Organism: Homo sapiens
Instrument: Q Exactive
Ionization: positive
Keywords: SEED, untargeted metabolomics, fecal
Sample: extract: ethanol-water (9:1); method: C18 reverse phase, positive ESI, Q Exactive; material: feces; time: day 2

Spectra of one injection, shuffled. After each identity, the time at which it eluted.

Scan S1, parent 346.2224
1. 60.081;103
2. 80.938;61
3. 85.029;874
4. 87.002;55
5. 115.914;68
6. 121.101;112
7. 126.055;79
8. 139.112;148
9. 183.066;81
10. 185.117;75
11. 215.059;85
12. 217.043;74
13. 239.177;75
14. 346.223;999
acylcarnitine; CAR 10:1;O2; C17H31NO6; [M+H]+. Eluted at 0.8 min.
Peak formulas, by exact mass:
346.223 = precursor
185.117 = C10H17O3+
183.066 = C9H11O4+
139.112 = C9H15O+
126.055 = C6H8NO2+
121.101 = C9H13+
85.029 = C4H5O2+
60.081 = C3H10N+

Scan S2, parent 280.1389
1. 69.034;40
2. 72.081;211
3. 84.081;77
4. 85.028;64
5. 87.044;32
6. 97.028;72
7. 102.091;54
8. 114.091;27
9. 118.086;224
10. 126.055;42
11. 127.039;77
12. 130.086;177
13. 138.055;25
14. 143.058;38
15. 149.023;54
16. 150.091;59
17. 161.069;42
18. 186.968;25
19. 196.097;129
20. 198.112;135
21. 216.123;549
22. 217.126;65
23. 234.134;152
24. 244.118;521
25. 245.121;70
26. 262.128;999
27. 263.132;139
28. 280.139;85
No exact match. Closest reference: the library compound, CC(C)CC(NC(C=O)C(O)C(O)C(O)CO)C(=O)O ([M+H]+ 294.1547), shifted by -14.0157 (-CH2). 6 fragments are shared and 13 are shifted. Ion C11H22NO7+, neutral C11H21NO7. The formula is firmer than the structure. Eluted at 0.4 min.
Peak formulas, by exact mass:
280.139 = precursor
262.128 = C11H20NO6+ (H2O lost)
244.118 = C11H18NO5+ (2 H2O lost)
234.134 = C10H20NO5+ (CH2O2 lost)
216.123 = C10H18NO4+ (CH2O2 + H2O lost)
198.112 = C10H16NO3+ (CH6O4 lost)
196.097 = C10H14NO3+ (CH8O4 lost)
150.091 = C9H12NO+
127.039 = C6H7O3+
118.086 = C5H12NO2+
114.091 = C6H12NO+
97.028 = C5H5O2+
85.028 = C4H5O2+
72.081 = C4H10N+

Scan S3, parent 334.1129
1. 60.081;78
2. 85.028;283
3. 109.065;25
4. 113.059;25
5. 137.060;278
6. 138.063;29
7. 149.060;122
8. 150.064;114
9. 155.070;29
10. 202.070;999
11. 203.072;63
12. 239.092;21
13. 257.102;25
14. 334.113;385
Likely formula C12H17N5O5 ([M+Na]+, ion C12H17N5NaO5+). Class: Purine nucleosides. Estimated probability 0.90. Eluted at 0.7 min.
Chance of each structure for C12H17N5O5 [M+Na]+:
N2,N2-Dimethylguanosine, CN(C)c1nc2c(ncn2C2OC(CO)C(O)C2O)c(=O)[nH]1: 0.30
CCNc1nc2c(ncn2C2OC(CO)C(O)C2O)c(=O)[nH]1: 0.04
not listed: 0.66
Peak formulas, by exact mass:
334.113 = precursor
202.070 = C7H9N5NaO+
150.064 = C5H9N3NaO+
149.060 = C9H9O2+
137.060 = C8H9O2+
85.028 = C4H5O2+
60.081 = C3H10N+

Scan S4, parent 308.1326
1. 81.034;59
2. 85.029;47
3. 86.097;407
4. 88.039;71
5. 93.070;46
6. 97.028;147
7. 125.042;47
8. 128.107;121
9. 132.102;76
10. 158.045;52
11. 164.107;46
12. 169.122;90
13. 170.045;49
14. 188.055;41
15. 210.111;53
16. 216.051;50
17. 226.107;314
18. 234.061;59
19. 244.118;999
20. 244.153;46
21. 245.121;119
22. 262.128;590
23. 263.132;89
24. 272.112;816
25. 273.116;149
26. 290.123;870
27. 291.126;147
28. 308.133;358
Likely formula C12H21NO8 ([M+H]+, ion C12H22NO8+). Estimated probability 0.73. Eluted at 0.4 min.
Peak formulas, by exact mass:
308.133 = precursor
290.123 = C12H20NO7+ (H2O lost)
272.112 = C12H18NO6+ (2 H2O lost)
262.128 = C11H20NO6+ (CH2O2 lost)
244.118 = C11H18NO5+ (CH2O2 + H2O lost)
234.061 = C8H12NO7+ (C4H10O lost)
226.107 = C11H16NO4+ (CH6O4 lost)
210.111 = C11H16NO3+ (CH6O5 lost)
188.055 = C7H10NO5+
169.122 = C10H17O2+
164.107 = C10H14NO+
158.045 = C6H8NO4+
132.102 = C6H14NO2+
128.107 = C7H14NO+
97.028 = C5H5O2+
93.070 = C7H9+
88.039 = C3H6NO2+
86.097 = C5H12N+
85.029 = C4H5O2+
81.034 = C5H5O+

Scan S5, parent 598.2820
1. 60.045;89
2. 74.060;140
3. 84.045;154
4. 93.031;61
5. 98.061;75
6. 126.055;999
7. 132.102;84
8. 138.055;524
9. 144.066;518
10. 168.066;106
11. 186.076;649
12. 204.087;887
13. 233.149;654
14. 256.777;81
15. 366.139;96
Likely formula C24H43N3O14 ([M+H]+, ion C24H44N3O14+). Class: Organooxygen compounds. Estimated probability 1.00. Eluted at 0.7 min.
Chance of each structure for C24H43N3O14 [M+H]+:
CCC(C)C(NC(=O)C(N)C(C)OC1OC(CO)C(O)C(OC2OC(CO)C(O)C(O)C2O)C1NC(C)=O)C(=O)O (in silico): 0.08
CC(=O)NC1C(OC(C)C(N)C(=O)NC(CC(C)C)C(=O)O)OC(CO)C(O)C1OC1OC(CO)C(O)C(O)C1O (in silico): 0.04
not listed: 0.88
Peak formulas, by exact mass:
366.139 = C14H24NO10+
233.149 = C10H21N2O4+
204.087 = C8H14NO5+
186.076 = C8H12NO4+
168.066 = C8H10NO3+
144.066 = C6H10NO3+
138.055 = C7H8NO2+
132.102 = C6H14NO2+
126.055 = C6H8NO2+
98.061 = C5H8NO+
84.045 = C4H6NO+
74.060 = C3H8NO+
60.045 = C2H6NO+

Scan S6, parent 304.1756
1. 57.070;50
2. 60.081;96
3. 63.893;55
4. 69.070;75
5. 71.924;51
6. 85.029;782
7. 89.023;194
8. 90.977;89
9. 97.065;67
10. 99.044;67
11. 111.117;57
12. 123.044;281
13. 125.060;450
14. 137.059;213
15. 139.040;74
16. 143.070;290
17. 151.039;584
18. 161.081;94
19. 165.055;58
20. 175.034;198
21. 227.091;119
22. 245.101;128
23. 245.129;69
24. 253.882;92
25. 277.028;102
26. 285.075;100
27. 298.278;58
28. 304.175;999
Level 3: CAR 7:1;O2 | C14H25NO6 | [M+H]+. Only the carbons, unsaturation and extra oxygens of the chain are known. Eluted at 1.1 min.
Peak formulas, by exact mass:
304.175 = precursor
245.101 = C11H17O6+ (C3H9N lost)
227.091 = C11H15O5+ (C3H11NO lost)
165.055 = C9H9O3+
161.081 = C7H13O4+
151.039 = C8H7O3+
143.070 = C7H11O3+
139.040 = C7H7O3+
137.059 = C8H9O2+
125.060 = C7H9O2+
123.044 = C7H7O2+
111.117 = C8H15+
99.044 = C5H7O2+
97.065 = C6H9O+
89.023 = C3H5O3+
85.029 = C4H5O2+
69.070 = C5H9+
60.081 = C3H10N+
57.070 = C4H9+

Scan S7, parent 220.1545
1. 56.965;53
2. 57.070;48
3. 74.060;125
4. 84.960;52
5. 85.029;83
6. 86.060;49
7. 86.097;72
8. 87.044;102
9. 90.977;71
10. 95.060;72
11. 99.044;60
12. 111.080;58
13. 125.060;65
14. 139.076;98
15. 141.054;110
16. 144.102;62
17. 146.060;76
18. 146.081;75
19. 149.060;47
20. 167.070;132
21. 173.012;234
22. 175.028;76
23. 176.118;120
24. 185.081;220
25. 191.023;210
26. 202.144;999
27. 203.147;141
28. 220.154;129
Likely formula C10H21NO4 ([M+H]+, ion C10H22NO4+). Estimated probability 0.97. Eluted at 0.5 min.
Peak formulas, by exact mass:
220.154 = precursor
202.144 = C10H20NO3+ (H2O lost)
146.081 = C6H12NO3+ (C4H10O lost)
144.102 = C7H14NO2+ (C3H8O2 lost)
139.076 = C8H11O2+ (C2H11NO2 lost)
125.060 = C7H9O2+ (C3H13NO2 lost)
111.080 = C7H11O+
99.044 = C5H7O2+
87.044 = C4H7O2+
86.097 = C5H12N+
86.060 = C4H8NO+
85.029 = C4H5O2+
74.060 = C3H8NO+
57.070 = C4H9+

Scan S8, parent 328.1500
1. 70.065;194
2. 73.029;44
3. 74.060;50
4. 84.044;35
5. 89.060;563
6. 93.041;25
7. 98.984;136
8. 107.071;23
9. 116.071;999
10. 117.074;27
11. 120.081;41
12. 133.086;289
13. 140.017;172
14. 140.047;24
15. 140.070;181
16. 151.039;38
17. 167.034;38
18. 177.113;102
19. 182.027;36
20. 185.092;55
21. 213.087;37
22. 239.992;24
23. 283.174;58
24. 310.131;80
Likely formula C14H21N3O6 ([M+H]+, ion C14H22N3O6+). Estimated probability 0.91. Eluted at 0.7 min.
Peak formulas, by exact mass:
185.092 = C8H13N2O3+
177.113 = C8H17O4+
140.070 = C7H10NO2+
133.086 = C6H13O3+
120.081 = C8H10N+
116.071 = C5H10NO2+
89.060 = C4H9O2+
74.060 = C3H8NO+
73.029 = C3H5O2+
70.065 = C4H8N+

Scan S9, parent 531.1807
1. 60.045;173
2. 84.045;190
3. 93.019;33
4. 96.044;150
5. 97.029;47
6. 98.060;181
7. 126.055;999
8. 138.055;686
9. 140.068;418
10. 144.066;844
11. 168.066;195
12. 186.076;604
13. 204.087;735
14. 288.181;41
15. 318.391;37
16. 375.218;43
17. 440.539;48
Likely formula C22H30N2O13 ([M+H]+, ion C22H31N2O13+). Class: Organooxygen compounds. Estimated probability 0.94. Eluted at 0.6 min.
Peak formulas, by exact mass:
288.181 = C14H26NO5+
204.087 = C8H14NO5+
186.076 = C8H12NO4+
168.066 = C8H10NO3+
144.066 = C6H10NO3+
138.055 = C7H8NO2+
126.055 = C6H8NO2+
98.060 = C5H8NO+
97.029 = C5H5O2+
96.044 = C5H6NO+
84.045 = C4H6NO+
60.045 = C2H6NO+

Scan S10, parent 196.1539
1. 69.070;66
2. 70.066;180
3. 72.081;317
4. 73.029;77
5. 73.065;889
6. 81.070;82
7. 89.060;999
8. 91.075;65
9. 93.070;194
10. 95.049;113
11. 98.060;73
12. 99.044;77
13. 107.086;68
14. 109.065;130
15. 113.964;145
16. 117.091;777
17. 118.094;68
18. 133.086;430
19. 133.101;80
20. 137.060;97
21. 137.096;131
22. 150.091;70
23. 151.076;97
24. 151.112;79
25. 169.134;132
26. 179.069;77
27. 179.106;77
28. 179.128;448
The ion is C8H22NO4+. Class: Organooxygen compounds. Estimated probability 1.00. Eluted at 1.6 min.
Peak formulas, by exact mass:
179.128 = C8H19O4+ (NH3 lost)
133.086 = C6H13O3+ (C2H9NO lost)
117.091 = C6H13O2+ (C2H9NO2 lost)
107.086 = C8H11+ (H11NO4 lost)
99.044 = C5H7O2+ (C3H15NO2 lost)
95.049 = C6H7O+
93.070 = C7H9+
91.075 = C4H11O2+
89.060 = C4H9O2+
81.070 = C6H9+
73.065 = C4H9O+
73.029 = C3H5O2+
69.070 = C5H9+

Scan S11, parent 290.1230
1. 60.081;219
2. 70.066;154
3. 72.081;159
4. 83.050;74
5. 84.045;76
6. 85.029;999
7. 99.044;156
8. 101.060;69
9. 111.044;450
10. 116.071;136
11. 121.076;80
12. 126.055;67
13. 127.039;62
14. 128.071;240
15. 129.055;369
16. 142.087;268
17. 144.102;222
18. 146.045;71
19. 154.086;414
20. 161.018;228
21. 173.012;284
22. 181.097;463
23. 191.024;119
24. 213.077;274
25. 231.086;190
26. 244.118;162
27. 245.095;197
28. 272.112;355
Likely formula C12H19NO7 ([M+H]+, ion C12H20NO7+). Estimated probability 0.96. Eluted at 0.5 min.
Peak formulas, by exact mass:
272.112 = C12H18NO6+ (H2O lost)
244.118 = C11H18NO5+ (CH2O2 lost)
231.086 = C10H15O6+ (C2H5NO lost)
213.077 = C10H13O5+ (C2H7NO2 lost)
154.086 = C8H12NO2+
146.045 = C5H8NO4+
144.102 = C7H14NO2+
142.087 = C7H12NO2+
129.055 = C6H9O3+
128.071 = C6H10NO2+
127.039 = C6H7O3+
126.055 = C6H8NO2+
116.071 = C5H10NO2+
111.044 = C6H7O2+
101.060 = C5H9O2+
99.044 = C5H7O2+
85.029 = C4H5O2+
84.045 = C4H6NO+
83.050 = C5H7O+
72.081 = C4H10N+
70.066 = C4H8N+
60.081 = C3H10N+

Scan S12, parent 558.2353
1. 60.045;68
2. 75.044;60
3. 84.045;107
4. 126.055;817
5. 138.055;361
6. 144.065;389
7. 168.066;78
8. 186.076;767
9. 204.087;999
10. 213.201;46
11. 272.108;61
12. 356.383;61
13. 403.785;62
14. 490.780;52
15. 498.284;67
Likely formula C22H39NO15 ([M+H]+, ion C22H40NO15+). Class: Organooxygen compounds. Estimated probability 0.96. Eluted at 0.5 min.
Peak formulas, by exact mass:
272.108 = C19H14NO+
204.087 = C8H14NO5+
186.076 = C8H12NO4+
168.066 = C8H10NO3+
144.065 = C6H10NO3+
138.055 = C7H8NO2+
126.055 = C6H8NO2+
84.045 = C4H6NO+
75.044 = C3H7O2+
60.045 = C2H6NO+

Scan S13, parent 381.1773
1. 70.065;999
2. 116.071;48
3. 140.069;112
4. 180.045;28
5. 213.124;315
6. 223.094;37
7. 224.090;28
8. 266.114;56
Likely formula C17H24N4O6 ([M+H]+, ion C17H25N4O6+). Class: Polypeptides. Estimated probability 0.98. Eluted at 1.3 min.
Chance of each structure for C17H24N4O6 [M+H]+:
O=C1CCC(C(=O)NCC(=O)N2CCCC2C(=O)N2CCCC2C(=O)O)N1 (in silico): 0.20
not listed: 0.80
Peak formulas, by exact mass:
266.114 = C12H16N3O4+
213.124 = C10H17N2O3+
140.069 = C5H8N4O+•
116.071 = C5H10NO2+
70.065 = C4H8N+

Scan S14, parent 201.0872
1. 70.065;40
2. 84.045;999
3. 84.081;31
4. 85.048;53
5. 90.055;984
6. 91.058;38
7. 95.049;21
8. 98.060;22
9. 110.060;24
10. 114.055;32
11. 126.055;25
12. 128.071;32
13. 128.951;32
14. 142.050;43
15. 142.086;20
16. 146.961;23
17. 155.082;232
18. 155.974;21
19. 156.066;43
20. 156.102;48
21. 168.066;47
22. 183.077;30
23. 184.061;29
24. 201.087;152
The ion is C8H13N2O4+. Class: Carboxylic acids and derivatives. Estimated probability 1.00. Eluted at 0.4 min.
Peak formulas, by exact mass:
201.087 = precursor
156.066 = C7H10NO3+ (CH3NO lost)
155.082 = C7H11N2O2+ (CH2O2 lost)
142.050 = C6H8NO3+ (C2H5NO lost)
90.055 = C3H8NO2+
84.045 = C4H6NO+

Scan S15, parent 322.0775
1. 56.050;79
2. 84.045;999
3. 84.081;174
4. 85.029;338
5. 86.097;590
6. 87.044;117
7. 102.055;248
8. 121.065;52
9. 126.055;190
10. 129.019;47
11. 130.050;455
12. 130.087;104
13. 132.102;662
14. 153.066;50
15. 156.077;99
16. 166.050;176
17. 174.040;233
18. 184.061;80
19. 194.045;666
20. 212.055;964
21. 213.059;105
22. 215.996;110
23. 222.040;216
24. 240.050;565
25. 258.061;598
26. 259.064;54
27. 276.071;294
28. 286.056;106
Likely formula C11H15NO10 ([M+H]+, ion C11H16NO10+). Class: Carboxylic acids and derivatives. Estimated probability 0.95. Eluted at 0.4 min.
Chance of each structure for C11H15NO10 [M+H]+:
O=C(O)CCC(NC(=O)CC(O)(CC(=O)O)C(=O)O)C(=O)O: 0.37
O=C(O)CCC(NC(=O)C(O)(CC(=O)O)CC(=O)O)C(=O)O: 0.11
NC(CCC(=O)O)C(=O)OC(CC(=O)O)(CC(=O)O)C(=O)O: 0.06
not listed: 0.46
Peak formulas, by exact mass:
286.056 = C11H12NO8+ (2 H2O lost)
276.071 = C10H14NO8+ (CH2O2 lost)
258.061 = C10H12NO7+ (CH2O2 + H2O lost)
240.050 = C10H10NO6+ (CH6O4 lost)
222.040 = C10H8NO5+
212.055 = C9H10NO5+
194.045 = C9H8NO4+
184.061 = C8H10NO4+
174.040 = C6H8NO5+
166.050 = C8H8NO3+
130.087 = C6H12NO2+
130.050 = C5H8NO3+
129.019 = C5H5O4+
126.055 = C6H8NO2+
121.065 = C8H9O+
102.055 = C4H8NO2+
87.044 = C4H7O2+
86.097 = C5H12N+
85.029 = C4H5O2+
84.081 = C5H10N+
84.045 = C4H6NO+
56.050 = C3H6N+
